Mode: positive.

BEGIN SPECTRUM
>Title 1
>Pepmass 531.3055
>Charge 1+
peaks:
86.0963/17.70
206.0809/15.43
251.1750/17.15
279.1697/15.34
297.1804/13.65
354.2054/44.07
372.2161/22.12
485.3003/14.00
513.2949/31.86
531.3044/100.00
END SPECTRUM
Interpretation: C29H43N2O7+; most likely C29H42N2O7 as [M+H]+. No structure assigned. (p = 0.86). Eluted at 5.2 min.
Peaks:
- 531.3044 precursor
- 513.2949 C29H41N2O6+ (H2O lost)
- 485.3003 C28H41N2O5+ (CH2O2 lost)
- 372.2161 C22H30NO4+
- 354.2054 C22H28NO3+
- 297.1804 C15H25N2O4+
- 279.1697 C15H23N2O3+
- 251.1750 C14H23N2O2+
- 206.0809 C11H12NO3+
- 86.0963 C5H12N+

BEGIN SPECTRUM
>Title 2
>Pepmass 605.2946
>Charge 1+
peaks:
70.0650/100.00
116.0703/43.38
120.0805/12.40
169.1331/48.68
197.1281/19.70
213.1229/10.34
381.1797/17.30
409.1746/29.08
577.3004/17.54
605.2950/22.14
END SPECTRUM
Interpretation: C33H41N4O7+; most likely C33H40N4O7 as [M+H]+. No structure assigned. Class: Peptidomimetics. (p = 0.99). Eluted at 5.4 min.
Peaks:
- 605.2950 precursor
- 577.3004 C32H41N4O6+ (CO lost)
- 409.1746 C23H25N2O5+
- 381.1797 C22H25N2O4+
- 213.1229 C10H17N2O3+
- 197.1281 C10H17N2O2+
- 169.1331 C9H17N2O+
- 120.0805 C8H10N+
- 116.0703 C5H10NO2+
- 70.0650 C4H8N+

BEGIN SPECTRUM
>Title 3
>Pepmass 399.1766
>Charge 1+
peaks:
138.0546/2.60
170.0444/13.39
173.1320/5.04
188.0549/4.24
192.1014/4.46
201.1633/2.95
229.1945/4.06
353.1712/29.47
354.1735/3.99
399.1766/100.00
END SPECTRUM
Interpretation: The ion is C21H28NaO6+. Another ion of the same compound would help confirm this. (p = 0.95). Eluted at 5.4 min.
Peaks:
- 399.1766 precursor
- 353.1712 C20H26NaO4+ (CH2O2 lost)
- 229.1945 C17H25+
- 201.1633 C15H21+
- 173.1320 C13H17+

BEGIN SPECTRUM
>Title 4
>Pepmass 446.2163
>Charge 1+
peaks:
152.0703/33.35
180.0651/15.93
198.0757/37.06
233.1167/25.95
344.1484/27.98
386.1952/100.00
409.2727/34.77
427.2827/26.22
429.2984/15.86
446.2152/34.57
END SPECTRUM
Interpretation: The ion is C24H32NO7+. (p = 0.96). Eluted at 5.1 min.
Peaks:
- 446.2152 precursor
- 386.1952 C22H28NO5+ (C2H4O2 lost)
- 344.1484 C19H22NO5+
- 233.1167 C14H17O3+
- 198.0757 C9H12NO4+
- 180.0651 C9H10NO3+
- 152.0703 C8H10NO2+

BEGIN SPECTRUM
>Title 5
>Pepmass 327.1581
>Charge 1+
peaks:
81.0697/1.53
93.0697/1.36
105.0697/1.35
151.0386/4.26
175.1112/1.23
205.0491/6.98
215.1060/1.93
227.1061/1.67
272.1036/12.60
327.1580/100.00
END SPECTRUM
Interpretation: The ion is C20H23O4+. May be an in-source fragment. (p = 0.99). Eluted at 5.2 min.
Peaks:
- 327.1580 precursor
- 272.1036 C16H16O4+•
- 227.1061 C15H15O2+
- 215.1060 C14H15O2+
- 205.0491 C11H9O4+
- 175.1112 C12H15O+
- 151.0386 C8H7O3+
- 105.0697 C8H9+
- 93.0697 C7H9+
- 81.0697 C6H9+

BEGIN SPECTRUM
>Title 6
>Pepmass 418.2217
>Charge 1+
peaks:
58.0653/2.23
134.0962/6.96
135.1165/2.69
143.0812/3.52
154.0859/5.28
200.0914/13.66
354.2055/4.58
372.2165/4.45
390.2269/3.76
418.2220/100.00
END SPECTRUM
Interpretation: The ion is C23H32NO6+. (p = 0.99). Eluted at 5.4 min.
Peaks:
- 418.2220 precursor
- 390.2269 C22H32NO5+ (CO lost)
- 372.2165 C22H30NO4+ (CH2O2 lost)
- 354.2055 C22H28NO3+ (CH2O2 + H2O lost)
- 200.0914 C9H14NO4+
- 154.0859 C8H12NO2+
- 135.1165 C10H15+
- 134.0962 C9H12N+
- 58.0653 C3H8N+

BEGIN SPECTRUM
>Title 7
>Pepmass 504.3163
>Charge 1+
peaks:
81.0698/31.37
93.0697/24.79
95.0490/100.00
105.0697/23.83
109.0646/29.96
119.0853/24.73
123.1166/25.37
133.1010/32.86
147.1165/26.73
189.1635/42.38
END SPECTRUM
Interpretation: C25H46NO9+; most likely C25H42O9 as [M+NH4]+. No structure assigned. Another ion of the same compound would help confirm this. (p = 0.92). Eluted at 5.3 min.
Peaks:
- 189.1635 C14H21+
- 123.1166 C9H15+
- 119.0853 C9H11+
- 109.0646 C7H9O+
- 105.0697 C8H9+
- 95.0490 C6H7O+
- 93.0697 C7H9+
- 81.0698 C6H9+

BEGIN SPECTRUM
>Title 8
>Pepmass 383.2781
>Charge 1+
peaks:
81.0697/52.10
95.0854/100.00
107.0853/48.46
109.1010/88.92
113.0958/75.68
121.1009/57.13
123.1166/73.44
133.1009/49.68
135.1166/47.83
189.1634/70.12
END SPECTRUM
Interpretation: C22H39O5+; most likely C22H38O5 as [M+H]+. No structure assigned. (p = 0.79). Eluted at 5.1 min.
Peaks:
- 189.1634 C14H21+
- 135.1166 C10H15+
- 123.1166 C9H15+
- 113.0958 C7H13O+
- 109.1010 C8H13+
- 107.0853 C8H11+
- 95.0854 C7H11+
- 81.0697 C6H9+

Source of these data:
Organism: Alternaria
Mass spectrometer: Q Exactive
Run details: extract: ethyl acetate; time: 3 weeks; material: fungal culture extract; method: C18 reverse phase, positive ESI, Q Exactive
Study: Chemical and Genetic Fungal Diversity
